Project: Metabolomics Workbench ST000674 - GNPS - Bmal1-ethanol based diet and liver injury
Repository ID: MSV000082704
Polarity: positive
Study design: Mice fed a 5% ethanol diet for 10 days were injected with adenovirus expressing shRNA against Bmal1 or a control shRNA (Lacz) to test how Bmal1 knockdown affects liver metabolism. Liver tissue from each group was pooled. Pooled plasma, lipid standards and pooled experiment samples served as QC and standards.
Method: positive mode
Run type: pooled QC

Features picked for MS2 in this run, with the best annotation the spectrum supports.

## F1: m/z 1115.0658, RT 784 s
577.518(14%) 591.534(1%) 603.535(1%) 605.547(7%) 813.766(8%) [C54H101O4+] 815.783(21%) [C54H103O4+] 827.786(1%) [C55H103O4+] 841.799(17%) [C56H105O4+] 1098.039(1%) [C72H137O6+ (loss of NH3)] 1115.065(100%) [C72H140NO6+ (precursor)]
ID: C72H140NO6+; most likely C72H136O6 as [M+NH4]+. No structure assigned. Class: Glycerolipids. Estimated probability 0.99.

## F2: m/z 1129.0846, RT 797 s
577.518(8%) 603.535(1%) 604.537(1%) 605.548(12%) 633.581(1%) 799.753(1%) 801.768(1%) [C53H101O4+] 827.783(12%) [C55H103O4+] 828.784(1%) 829.799(19%) [C55H105O4+] 855.812(11%) 1112.056(2%) [C73H139O6+ (loss of NH3)] 1129.080(100%) [C73H142NO6+ (precursor)]
ID: C73H142NO6+; most likely C73H138O6 as [M+NH4]+. No structure assigned. Class: Glycerolipids. Estimated probability 0.99.

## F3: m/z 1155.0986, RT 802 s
603.533(19%) 631.563(2%) 827.779(2%) 855.814(37%) [C57H107O4+] 1138.067(3%) [C75H141O6+ (loss of NH3)] 1155.095(100%) [C75H144NO6+ (precursor)]
ID: C75H144NO6+; most likely C75H140O6 as [M+NH4]+. No structure assigned. Class: Glycerolipids. Estimated probability 0.97.

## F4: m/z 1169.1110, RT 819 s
603.534(16%) 631.567(2%) 841.801(2%) [C56H105O4+] 869.831(35%) [C58H109O4+] 1152.086(2%) [C76H143O6+ (loss of NH3)] 1169.114(100%) [C76H146NO6+ (precursor)]
ID: C76H146NO6+; most likely C76H142O6 as [M+NH4]+. No structure assigned. Class: Glycerolipids. Estimated probability 0.92.

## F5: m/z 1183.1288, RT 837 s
603.535(15%) 631.566(2%) 855.816(2%) [C57H107O4+] 883.848(33%) [C59H111O4+] 1166.103(2%) [C77H145O6+ (loss of NH3)] 1183.130(100%) [C77H148NO6+ (precursor)]
ID: C77H148NO6+; most likely C77H144O6 as [M+NH4]+. No structure assigned. Class: Glycerolipids. Estimated probability 1.00.

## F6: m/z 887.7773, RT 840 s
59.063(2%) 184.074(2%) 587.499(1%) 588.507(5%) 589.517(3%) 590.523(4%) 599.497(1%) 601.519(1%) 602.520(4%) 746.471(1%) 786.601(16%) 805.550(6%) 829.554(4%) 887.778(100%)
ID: Unassigned.

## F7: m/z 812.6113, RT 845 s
184.073(14%) [C5H15NO4P+] 185.076(1%) 341.305(1%) [C21H41O3+] 627.534(6%) [C41H71O4+ (loss of C5H16NO4P)] 671.501(2%) [C38H72O7P+ (loss of C8H15NO)] 753.532(1%) 769.472(1%) 812.610(100%) [C46H87NO8P+ (precursor)]
ID: Fragments are those of a phosphatidylcholine. Mass fits PC 38:3, C46H86NO8P, as [M+H]+.

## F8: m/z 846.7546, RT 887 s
184.073(2%) 263.235(1%) 547.471(17%) [C35H63O4+] 549.489(17%) [C35H65O4+] 573.488(16%) [C37H65O4+] 575.503(32%) [C37H67O4+] 577.521(2%) [C37H69O4+] 601.519(9%) [C39H69O4+] 603.535(2%) [C39H71O4+] 758.571(1%) 759.572(9%) 788.614(5%) 829.725(4%) [C53H97O6+ (loss of NH3)] 846.751(100%) [C53H100NO6+ (precursor)]
ID: Lipid: TG 50:3 (C53H96O6, [M+NH4]+). Only the total of carbons and double bonds is known.

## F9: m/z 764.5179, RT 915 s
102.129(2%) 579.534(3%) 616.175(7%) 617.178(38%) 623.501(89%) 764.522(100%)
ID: Level 3: PE 38:6 | C43H74NO8P | [M+H]+. Only the total of carbons and double bonds is known.

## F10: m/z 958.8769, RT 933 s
74.098(1%) 88.116(1%) 100.112(3%) 102.128(2%) 568.331(1%) 603.534(3%) [C39H71O4+] 631.556(1%) [C40H73NO4+•] 659.595(5%) [C43H79O4+] 661.615(1%) [C43H81O4+] 941.784(2%) 958.876(100%) [C61H116NO6+ (precursor)]
ID: The ion is C61H116NO6+. Estimated probability 0.98.

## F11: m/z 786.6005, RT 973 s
184.073(17%) [C5H15NO4P+] 645.484(2%) [C36H70O7P+ (loss of C8H15NO)] 743.464(1%) 786.599(100%) [C44H85NO8P+ (precursor)]
ID: The ion is C44H85NO8P+. Estimated probability 0.95.

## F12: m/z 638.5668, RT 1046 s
265.253(2%) 283.269(3%) 339.288(94%) [C21H39O3+] 509.186(4%) 565.254(3%) 603.534(100%) [C39H71O4+ (loss of H2O + NH3)] 621.307(13%) 621.544(10%) [C39H73O5+ (loss of NH3)] 638.572(58%) [C39H76NO5+ (precursor)]
ID: Level 3: DG 18:1_18:1 | C39H72O5 | [M+NH4]+. Double-bond positions are not determined.

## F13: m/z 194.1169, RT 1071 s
58.070(3%) 77.042(4%) 79.055(2%) 91.055(3%) [C7H7+ (loss of C4H9NO2)] 107.050(34%) [C7H7O+ (loss of C4H9NO)] 135.044(64%) [C8H7O2+ (loss of C3H9N)] 194.117(100%) [C11H16NO2+ (precursor)]
ID: The ion is C11H16NO2+. Estimated probability 1.00.

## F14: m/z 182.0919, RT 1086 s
84.083(3%) 92.051(11%) [C6H6N+ (loss of C2H6N2O2)] 99.093(7%) [C5H11N2+ (loss of C3HNO2)] 101.109(4%) 109.078(4%) 119.063(14%) 122.070(15%) 123.080(3%) 134.075(3%) 136.087(20%) [C7H10N3+ (loss of CH2O2)] 137.073(6%) 147.055(7%) [C8H7N2O+ (loss of H2O + NH3)] 164.082(65%) [C8H10N3O+ (loss of H2O)] 182.093(100%) [C8H12N3O2+ (precursor)]
ID: C8H12N3O2+; most likely C8H11N3O2 as [M+H]+. No structure assigned. Estimated probability 0.91.
